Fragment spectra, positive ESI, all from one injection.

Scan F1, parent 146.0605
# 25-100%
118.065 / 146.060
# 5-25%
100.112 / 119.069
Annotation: The ion is C9H8NO+. (p = 1.00). Eluted at 2.9 min.
Fragment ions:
- 118.065 C8H8N+ (loss of CO)
- 146.060 C9H8NO+ (precursor)

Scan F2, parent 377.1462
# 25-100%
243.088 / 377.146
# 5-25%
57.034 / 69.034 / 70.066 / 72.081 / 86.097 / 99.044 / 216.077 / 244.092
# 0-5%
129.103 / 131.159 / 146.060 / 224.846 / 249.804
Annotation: Formula C17H20N4O6, ion [M+H]+. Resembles Riboflavin (Cc1cc2nc3c(=O)[nH]c(=O)nc-3n(CC(O)C(O)C(O)CO)c2cc1C) but not peak for peak; possibly an isomer. Compound class: Pteridines and derivatives. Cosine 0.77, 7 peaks. Eluted at 2.4 min.
Fragment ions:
- 57.034 C3H5O+
- 69.034 C4H5O+
- 99.044 C5H7O2+
- 216.077 C11H10N3O2+
- 243.088 C12H11N4O2+
- 377.146 C17H21N4O6+ (precursor)

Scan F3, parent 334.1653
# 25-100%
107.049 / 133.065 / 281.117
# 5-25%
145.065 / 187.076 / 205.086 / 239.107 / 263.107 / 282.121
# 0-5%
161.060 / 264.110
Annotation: Ion C18H24NO5+, likely [M+NH4]+ of C18H20O5; structure open. (p = 0.97). Eluted at 3.0 min.
Fragment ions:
- 107.049 C7H7O+
- 133.065 C9H9O+
- 145.065 C10H9O+
- 161.060 C10H9O2+
- 187.076 C12H11O2+
- 205.086 C12H13O3+
- 239.107 C16H15O2+ (loss of C2H9NO3)
- 263.107 C18H15O2+ (loss of H9NO3)
- 281.117 C18H17O3+ (loss of 2 H2O + NH3)

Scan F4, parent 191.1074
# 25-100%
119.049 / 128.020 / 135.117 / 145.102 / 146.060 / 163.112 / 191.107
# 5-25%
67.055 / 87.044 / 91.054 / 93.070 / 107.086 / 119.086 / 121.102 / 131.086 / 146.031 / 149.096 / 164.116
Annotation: The ion is C12H15O2+. (p = 0.98). Eluted at 2.6 min.
Fragment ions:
- 67.055 C5H7+
- 87.044 C4H7O2+
- 91.054 C7H7+
- 93.070 C7H9+ (loss of C5H6O2)
- 107.086 C8H11+ (loss of C4H4O2)
- 119.049 C8H7O+ (loss of C4H8O)
- 119.086 C9H11+ (loss of C3H4O2)
- 121.102 C9H13+ (loss of C3H2O2)
- 131.086 C10H11+ (loss of C2H4O2)
- 135.117 C10H15+ (loss of C2O2)
- 145.102 C11H13+ (loss of CH2O2)
- 149.096 C10H13O+ (loss of C2H2O)
- 163.112 C11H15O+ (loss of CO)
- 191.107 C12H15O2+ (precursor)

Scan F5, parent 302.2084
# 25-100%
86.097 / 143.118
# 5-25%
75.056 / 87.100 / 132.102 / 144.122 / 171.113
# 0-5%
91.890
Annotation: Ion C14H28N3O4+, likely [M+H]+ of C14H27N3O4; structure open. (p = 0.99). Eluted at 2.5 min.
Chance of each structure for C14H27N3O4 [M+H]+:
- 0.17 Gly-Ile-Ile, CCC(C)C(NC(=O)C(NC(=O)CN)C(C)CC)C(=O)O
- 0.05 Gly-Leu-Ile, CCC(C)C(NC(=O)C(CC(C)C)NC(=O)CN)C(=O)O
- 0.04 Gly-Ile-Leu, CCC(C)C(NC(=O)CN)C(=O)NC(CC(C)C)C(=O)O
- 0.74 something else
Fragment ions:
- 75.056 C2H7N2O+
- 86.097 C5H12N+
- 132.102 C6H14NO2+
- 143.118 C7H15N2O+
- 171.113 C8H15N2O2+

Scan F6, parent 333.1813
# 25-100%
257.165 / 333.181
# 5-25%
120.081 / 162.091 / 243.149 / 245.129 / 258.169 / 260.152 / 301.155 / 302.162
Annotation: Ion C18H25N2O4+, likely [M+H]+ of C18H24N2O4; structure open. (p = 0.98). Eluted at 3.5 min.
Fragment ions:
- 120.081 C8H10N+
- 162.091 C10H12NO+
- 243.149 C15H19N2O+ (loss of C3H6O3)
- 245.129 C14H17N2O2+ (loss of C4H8O2)
- 257.165 C16H21N2O+ (loss of C2H4O3)
- 301.155 C17H21N2O3+ (loss of CH4O)
- 333.181 C18H25N2O4+ (precursor)

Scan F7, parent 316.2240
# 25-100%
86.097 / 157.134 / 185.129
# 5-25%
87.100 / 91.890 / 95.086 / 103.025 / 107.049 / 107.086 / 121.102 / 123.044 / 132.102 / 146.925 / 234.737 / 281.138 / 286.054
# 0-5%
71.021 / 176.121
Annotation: Ion C15H30N3O4+, likely [M+H]+ of C15H29N3O4; structure open. (p = 0.95). Eluted at 2.6 min.
Chance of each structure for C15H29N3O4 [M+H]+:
- 0.08 Ala-Ile-Ile, CCC(C)C(NC(=O)C(NC(=O)C(C)N)C(C)CC)C(=O)O
- 0.06 Ala-Ile-Leu, CCC(C)C(NC(=O)C(C)N)C(=O)NC(CC(C)C)C(=O)O
- 0.05 Ala-Leu-Ile, CCC(C)C(NC(=O)C(CC(C)C)NC(=O)C(C)N)C(=O)O
- 0.03 Ala-Leu-Leu, CC(C)CC(NC(=O)C(CC(C)C)NC(=O)C(C)N)C(=O)O
- 0.78 something else
Fragment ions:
- 86.097 C5H12N+
- 95.086 C7H11+
- 107.049 C7H7O+
- 107.086 C8H11+
- 121.102 C9H13+
- 123.044 C7H7O2+
- 132.102 C6H14NO2+
- 157.134 C8H17N2O+
- 185.129 C9H17N2O2+

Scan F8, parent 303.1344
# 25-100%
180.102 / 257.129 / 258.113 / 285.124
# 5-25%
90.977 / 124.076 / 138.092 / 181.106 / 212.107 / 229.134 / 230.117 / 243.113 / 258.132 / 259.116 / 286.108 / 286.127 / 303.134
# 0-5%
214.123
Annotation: The ion is C16H19N2O4+. (p = 0.99). Eluted at 3.3 min.
Fragment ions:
- 124.076 C7H10NO+
- 138.092 C8H12NO+
- 180.102 C10H14NO2+
- 212.107 C14H14NO+ (loss of C2H5NO3)
- 214.123 C14H16NO+ (loss of C2H3NO3)
- 229.134 C14H17N2O+ (loss of C2H2O3)
- 230.117 C14H16NO2+ (loss of C2H3NO2)
- 243.113 C14H15N2O2+ (loss of C2H4O2)
- 257.129 C15H17N2O2+ (loss of CH2O2)
- 258.113 C15H16NO3+ (loss of CH3NO)
- 285.124 C16H17N2O3+ (loss of H2O)
- 286.108 C16H16NO4+ (loss of NH3)
- 303.134 C16H19N2O4+ (precursor)

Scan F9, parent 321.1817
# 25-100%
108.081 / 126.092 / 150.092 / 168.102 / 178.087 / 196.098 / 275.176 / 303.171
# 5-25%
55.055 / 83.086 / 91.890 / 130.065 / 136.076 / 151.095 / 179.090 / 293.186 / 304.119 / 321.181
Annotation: Ion C17H25N2O4+, likely [M+H]+ of C17H24N2O4; structure open. (p = 0.91). Eluted at 3.3 min.
Fragment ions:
- 55.055 C4H7+
- 83.086 C6H11+
- 108.081 C7H10N+
- 126.092 C7H12NO+
- 130.065 C9H8N+
- 136.076 C8H10NO+
- 150.092 C9H12NO+
- 168.102 C9H14NO2+
- 178.087 C10H12NO2+
- 196.098 C10H14NO3+
- 275.176 C16H23N2O2+ (loss of CH2O2)
- 293.186 C16H25N2O3+ (loss of CO)
- 303.171 C17H23N2O3+ (loss of H2O)
- 321.181 C17H25N2O4+ (precursor)

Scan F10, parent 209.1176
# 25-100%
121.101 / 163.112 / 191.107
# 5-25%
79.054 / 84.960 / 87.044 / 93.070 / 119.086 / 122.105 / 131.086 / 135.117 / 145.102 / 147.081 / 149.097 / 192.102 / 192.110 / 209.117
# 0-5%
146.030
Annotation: Ion C12H17O3+, likely [M+H]+ of C12H16O3; structure open. (p = 0.82). Eluted at 2.6 min.
Fragment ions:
- 79.054 C6H7+
- 87.044 C4H7O2+
- 93.070 C7H9+
- 119.086 C9H11+ (loss of C3H6O3)
- 121.101 C9H13+ (loss of C3H4O3)
- 131.086 C10H11+ (loss of C2H6O3)
- 135.117 C10H15+ (loss of C2H2O3)
- 145.102 C11H13+ (loss of CH2O2 + H2O)
- 147.081 C10H11O+ (loss of C2H6O2)
- 149.097 C10H13O+ (loss of C2H4O2)
- 163.112 C11H15O+ (loss of CH2O2)
- 191.107 C12H15O2+ (loss of H2O)
- 209.117 C12H17O3+ (precursor)

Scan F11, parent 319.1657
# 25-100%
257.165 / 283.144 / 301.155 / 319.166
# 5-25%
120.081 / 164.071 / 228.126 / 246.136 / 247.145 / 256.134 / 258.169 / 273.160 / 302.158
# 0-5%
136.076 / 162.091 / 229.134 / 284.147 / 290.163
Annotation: Ion C17H23N2O4+, likely [M+H]+ of C17H22N2O4; structure open. (p = 0.89). Eluted at 2.9 min.
Fragment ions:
- 120.081 C8H10N+
- 136.076 C8H10NO+
- 162.091 C10H12NO+
- 164.071 C9H10NO2+
- 229.134 C14H17N2O+ (loss of C3H6O3)
- 246.136 C14H18N2O2+•
- 247.145 C14H19N2O2+ (loss of C3H4O2)
- 256.134 C16H18NO2+ (loss of CH5NO2)
- 257.165 C16H21N2O+ (loss of CH2O3)
- 273.160 C16H21N2O2+ (loss of CH2O2)
- 283.144 C17H19N2O2+ (loss of 2 H2O)
- 301.155 C17H21N2O3+ (loss of H2O)
- 319.166 C17H23N2O4+ (precursor)

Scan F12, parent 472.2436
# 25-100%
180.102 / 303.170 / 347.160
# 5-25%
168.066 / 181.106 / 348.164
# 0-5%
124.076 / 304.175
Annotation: Not annotated. Eluted at 3.4 min.

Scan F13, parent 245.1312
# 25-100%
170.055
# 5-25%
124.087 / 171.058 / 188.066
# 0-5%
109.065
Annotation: Unknown. Eluted at 3.0 min.

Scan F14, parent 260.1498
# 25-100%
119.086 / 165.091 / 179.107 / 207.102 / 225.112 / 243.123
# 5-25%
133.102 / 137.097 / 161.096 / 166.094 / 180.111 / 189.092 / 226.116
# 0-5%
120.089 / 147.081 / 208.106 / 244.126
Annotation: Ion C12H22NO5+, likely [M+NH4]+ of C12H18O5; structure open. (p = 0.99). Eluted at 2.6 min.
Fragment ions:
- 119.086 C9H11+
- 133.102 C10H13+
- 137.097 C9H13O+
- 147.081 C10H11O+
- 161.096 C11H13O+ (loss of CH9NO4)
- 165.091 C10H13O2+ (loss of C2H9NO3)
- 179.107 C11H15O2+ (loss of CH7NO3)
- 189.092 C12H13O2+ (loss of H9NO3)
- 207.102 C12H15O3+ (loss of 2 H2O + NH3)
- 225.112 C12H17O4+ (loss of H2O + NH3)
- 243.123 C12H19O5+ (loss of NH3)

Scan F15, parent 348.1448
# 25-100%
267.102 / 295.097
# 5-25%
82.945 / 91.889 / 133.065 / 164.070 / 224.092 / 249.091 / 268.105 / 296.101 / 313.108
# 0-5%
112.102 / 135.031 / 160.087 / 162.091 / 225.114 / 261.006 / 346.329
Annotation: Ion C18H22NO6+, likely [M+NH4]+ of C18H18O6; structure open. (p = 0.93). Eluted at 3.2 min.
Fragment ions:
- 133.065 C9H9O+
- 162.091 C10H12NO+
- 164.070 C9H10NO2+
- 224.092 C11H14NO4+
- 249.091 C17H13O2+ (loss of CH9NO4)
- 267.102 C17H15O3+ (loss of CH7NO3)
- 295.097 C18H15O4+ (loss of 2 H2O + NH3)
- 313.108 C18H17O5+ (loss of H2O + NH3)

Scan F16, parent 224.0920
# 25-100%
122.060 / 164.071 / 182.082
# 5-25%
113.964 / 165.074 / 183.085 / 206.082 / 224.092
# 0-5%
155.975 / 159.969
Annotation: Ion C11H14NO4+, likely [M+H]+ of C11H13NO4; structure open. Class: Phenylpropanoic acids. (p = 0.99). Eluted at 2.3 min.
Chance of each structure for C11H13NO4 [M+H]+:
- 0.26 3-(3-acetamido-4-hydroxyphenyl)propanoic acid, CC(=O)Nc1cc(CCC(=O)O)ccc1O
- 0.74 something else
Fragment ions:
- 122.060 C7H8NO+
- 164.071 C9H10NO2+ (loss of C2H4O2)
- 182.082 C9H12NO3+ (loss of C2H2O)
- 206.082 C11H12NO3+ (loss of H2O)
- 224.092 C11H14NO4+ (precursor)

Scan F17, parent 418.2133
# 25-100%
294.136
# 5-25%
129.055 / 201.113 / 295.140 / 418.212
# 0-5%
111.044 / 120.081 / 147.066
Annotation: Unassigned. Eluted at 3.3 min.

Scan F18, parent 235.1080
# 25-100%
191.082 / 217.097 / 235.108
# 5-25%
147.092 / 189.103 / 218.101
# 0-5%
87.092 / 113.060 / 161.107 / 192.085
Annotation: The ion is C12H15N2O3+. (p = 1.00). Eluted at 2.7 min.
Fragment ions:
- 87.092 C4H11N2+
- 113.060 C6H9O2+
- 147.092 C9H11N2+ (loss of C3H4O3)
- 161.107 C10H13N2+ (loss of C2H2O3)
- 189.103 C11H13N2O+ (loss of CH2O2)
- 191.082 C10H11N2O2+ (loss of C2H4O)
- 217.097 C12H13N2O2+ (loss of H2O)
- 235.108 C12H15N2O3+ (precursor)

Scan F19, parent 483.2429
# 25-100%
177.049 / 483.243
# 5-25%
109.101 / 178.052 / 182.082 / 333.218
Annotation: No confident match or formula. Eluted at 3.4 min.

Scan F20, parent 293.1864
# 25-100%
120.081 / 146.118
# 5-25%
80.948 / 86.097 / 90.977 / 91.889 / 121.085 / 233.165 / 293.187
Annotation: Ion C16H25N2O3+, likely [M+H]+ of C16H24N2O3; structure open. Class: Carboxylic acids and derivatives. (p = 0.98). Eluted at 3.0 min.
Chance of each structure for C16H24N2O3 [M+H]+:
- 0.35 COC(=O)C(CC(C)C)NC(=O)C(N)Cc1ccccc1
- 0.65 something else
Fragment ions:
- 86.097 C5H12N+
- 120.081 C8H10N+
- 146.118 C7H16NO2+
- 233.165 C14H21N2O+ (loss of C2H4O2)
- 293.187 C16H25N2O3+ (precursor)

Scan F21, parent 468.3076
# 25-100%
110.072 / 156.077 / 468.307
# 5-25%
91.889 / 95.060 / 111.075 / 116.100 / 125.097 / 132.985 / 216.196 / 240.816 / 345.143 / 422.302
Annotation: Ion C24H42N3O6+, likely [M+H]+ of C24H41N3O6; structure open. Class: Carboxylic acids and derivatives. (p = 0.92). Eluted at 3.3 min.
Fragment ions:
- 95.060 C5H7N2+
- 110.072 C5H8N3+
- 125.097 C8H13O+
- 156.077 C6H10N3O2+
- 216.196 C12H26NO2+
- 422.302 C23H40N3O4+ (loss of CH2O2)
- 468.307 C24H42N3O6+ (precursor)

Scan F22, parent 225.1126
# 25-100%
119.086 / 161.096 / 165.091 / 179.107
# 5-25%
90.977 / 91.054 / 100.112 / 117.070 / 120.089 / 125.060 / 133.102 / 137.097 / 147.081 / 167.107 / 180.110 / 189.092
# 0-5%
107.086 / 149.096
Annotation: The ion is C12H17O4+. (p = 1.00). Eluted at 2.6 min.
Fragment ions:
- 91.054 C7H7+
- 107.086 C8H11+
- 117.070 C9H9+
- 119.086 C9H11+
- 125.060 C7H9O2+
- 133.102 C10H13+ (loss of C2H4O4)
- 137.097 C9H13O+ (loss of C3H4O3)
- 147.081 C10H11O+ (loss of C2H6O3)
- 149.096 C10H13O+ (loss of C2H4O3)
- 161.096 C11H13O+ (loss of CH2O2 + H2O)
- 165.091 C10H13O2+ (loss of C2H4O2)
- 167.107 C10H15O2+ (loss of C2H2O2)
- 179.107 C11H15O2+ (loss of CH2O2)
- 189.092 C12H13O2+ (loss of 2 H2O)

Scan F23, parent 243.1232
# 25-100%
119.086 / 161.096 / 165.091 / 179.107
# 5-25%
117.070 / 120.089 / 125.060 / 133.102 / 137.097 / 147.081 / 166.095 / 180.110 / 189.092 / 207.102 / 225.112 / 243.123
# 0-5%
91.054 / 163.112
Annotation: The ion is C12H19O5+. (p = 1.00). Eluted at 2.6 min.
Fragment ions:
- 91.054 C7H7+
- 117.070 C9H9+
- 119.086 C9H11+
- 125.060 C7H9O2+
- 133.102 C10H13+
- 137.097 C9H13O+
- 147.081 C10H11O+ (loss of C2H8O4)
- 161.096 C11H13O+ (loss of CH6O4)
- 163.112 C11H15O+ (loss of CH4O4)
- 165.091 C10H13O2+ (loss of C2H6O3)
- 179.107 C11H15O2+ (loss of CH2O2 + H2O)
- 189.092 C12H13O2+ (loss of 3 H2O)
- 207.102 C12H15O3+ (loss of 2 H2O)
- 225.112 C12H17O4+ (loss of H2O)
- 243.123 C12H19O5+ (precursor)

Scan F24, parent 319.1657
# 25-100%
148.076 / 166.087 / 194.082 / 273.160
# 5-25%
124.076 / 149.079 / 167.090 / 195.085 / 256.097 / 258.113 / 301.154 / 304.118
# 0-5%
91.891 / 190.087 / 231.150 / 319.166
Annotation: Ion C17H23N2O4+, likely [M+H]+ of C17H22N2O4; structure open. (p = 0.89). Eluted at 3.2 min.
Fragment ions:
- 124.076 C7H10NO+
- 148.076 C9H10NO+
- 166.087 C9H12NO2+
- 190.087 C11H12NO2+
- 194.082 C10H12NO3+
- 231.150 C14H19N2O+ (loss of C3H4O3)
- 256.097 C15H14NO3+ (loss of C2H9NO)
- 258.113 C15H16NO3+ (loss of C2H7NO)
- 273.160 C16H21N2O2+ (loss of CH2O2)
- 301.154 C17H21N2O3+ (loss of H2O)
- 319.166 C17H23N2O4+ (precursor)

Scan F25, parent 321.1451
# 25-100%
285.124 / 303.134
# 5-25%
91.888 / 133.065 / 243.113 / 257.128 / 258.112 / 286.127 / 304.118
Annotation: Ion C16H21N2O5+, likely [M+H]+ of C16H20N2O5; structure open. (p = 0.89). Eluted at 3.0 min.
Fragment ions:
- 133.065 C9H9O+
- 243.113 C14H15N2O2+ (loss of C2H6O3)
- 257.128 C15H17N2O2+ (loss of CH2O2 + H2O)
- 258.112 C15H16NO3+ (loss of CH5NO2)
- 285.124 C16H17N2O3+ (loss of 2 H2O)
- 303.134 C16H19N2O4+ (loss of H2O)
- 304.118 C16H18NO5+ (loss of NH3)

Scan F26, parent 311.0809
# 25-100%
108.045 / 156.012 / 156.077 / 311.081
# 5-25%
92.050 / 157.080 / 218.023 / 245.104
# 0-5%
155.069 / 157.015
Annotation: Neutral formula C12H14N4O4S ([M+H]+); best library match Sulfadimethoxine, SMILES COc1cc(NS(=O)(=O)c2ccc(N)cc2)nc(OC)n1. The isomer Sulfadoxine (COc1ncnc(NS(=O)(=O)c2ccc(N)cc2)c1OC) fits about as well. Belongs to Benzene and substituted derivatives. Eluted at 3.4 min.
Fragment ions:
- 92.050 C6H6N+
- 108.045 C6H6NO+
- 156.012 C6H6NO2S+
- 156.077 C6H10N3O2+
- 218.023 C6H8N3O4S+ (loss of C6H7N)
- 245.104 C12H13N4O2+ (loss of H2O2S)
- 311.081 C12H15N4O4S+ (precursor)

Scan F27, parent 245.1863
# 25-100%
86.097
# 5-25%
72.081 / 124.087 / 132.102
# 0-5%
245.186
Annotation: Ion C12H25N2O3+, likely [M+H]+ of C12H24N2O3; structure open. Class: Carboxylic acids and derivatives. (p = 0.95). Eluted at 2.5 min.
Chance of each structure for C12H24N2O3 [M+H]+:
- 0.06 Isoleucylisoleucine, CCC(C)C(N)C(=O)NC(C(=O)O)C(C)CC
- 0.05 Leucylleucine, CC(C)CC(N)C(=O)NC(CC(C)C)C(=O)O
- 0.05 H-Leu-Ile-OH, CCC(C)C(NC(=O)C(N)CC(C)C)C(=O)O
- 0.04 H-Ile-Leu-OH, CCC(C)C(N)C(=O)NC(CC(C)C)C(=O)O
- 0.80 something else
Fragment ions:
- 72.081 C4H10N+
- 86.097 C5H12N+
- 132.102 C6H14NO2+
- 245.186 C12H25N2O3+ (precursor)

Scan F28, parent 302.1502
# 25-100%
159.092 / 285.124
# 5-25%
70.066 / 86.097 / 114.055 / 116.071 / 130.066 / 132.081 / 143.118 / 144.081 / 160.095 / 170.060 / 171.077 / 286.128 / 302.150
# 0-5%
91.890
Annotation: trp-pro, NC(Cc1c[nH]c2ccccc12)C(=O)N1CCCC1C(=O)O or a close isomer (C16H19N3O3, [M+H]+). Class: Carboxylic acids and derivatives. (p = 0.91). Eluted at 2.5 min.
Chance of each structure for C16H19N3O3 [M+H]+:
- 0.91 trp-pro, NC(Cc1c[nH]c2ccccc12)C(=O)N1CCCC1C(=O)O
- 0.09 something else
Fragment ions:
- 70.066 C4H8N+
- 86.097 C5H12N+
- 114.055 C5H8NO2+
- 116.071 C5H10NO2+
- 130.066 C9H8N+
- 132.081 C9H10N+
- 143.118 C7H15N2O+
- 144.081 C10H10N+
- 159.092 C10H11N2+
- 170.060 C11H8NO+
- 171.077 C7H11N2O3+
- 285.124 C16H17N2O3+ (loss of NH3)
- 302.150 C16H20N3O3+ (precursor)

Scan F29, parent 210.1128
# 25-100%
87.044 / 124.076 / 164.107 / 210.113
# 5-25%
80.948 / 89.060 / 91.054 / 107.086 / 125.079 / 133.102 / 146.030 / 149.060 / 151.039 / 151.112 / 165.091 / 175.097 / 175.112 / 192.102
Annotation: The ion is C11H16NO3+. (p = 0.98). Eluted at 2.9 min.
Fragment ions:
- 87.044 C4H7O2+
- 91.054 C7H7+
- 107.086 C8H11+
- 124.076 C7H10NO+ (loss of C4H6O2)
- 133.102 C10H13+ (loss of CH3NO3)
- 149.060 C9H9O2+ (loss of C2H7NO)
- 151.039 C8H7O3+ (loss of C3H9N)
- 151.112 C10H15O+ (loss of CHNO2)
- 164.107 C10H14NO+ (loss of CH2O2)
- 165.091 C10H13O2+ (loss of CH3NO)
- 192.102 C11H14NO2+ (loss of H2O)
- 210.113 C11H16NO3+ (precursor)

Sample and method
Sample origin: Homo sapiens
Mass spectrometer: Q Exactive
Preparation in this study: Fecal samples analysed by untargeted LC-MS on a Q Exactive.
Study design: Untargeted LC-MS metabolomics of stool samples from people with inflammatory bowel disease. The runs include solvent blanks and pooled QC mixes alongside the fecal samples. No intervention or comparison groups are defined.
Material: feces
Clinical group: inflammatory bowel disease
Title: IBD Stool Samples Metabolomics
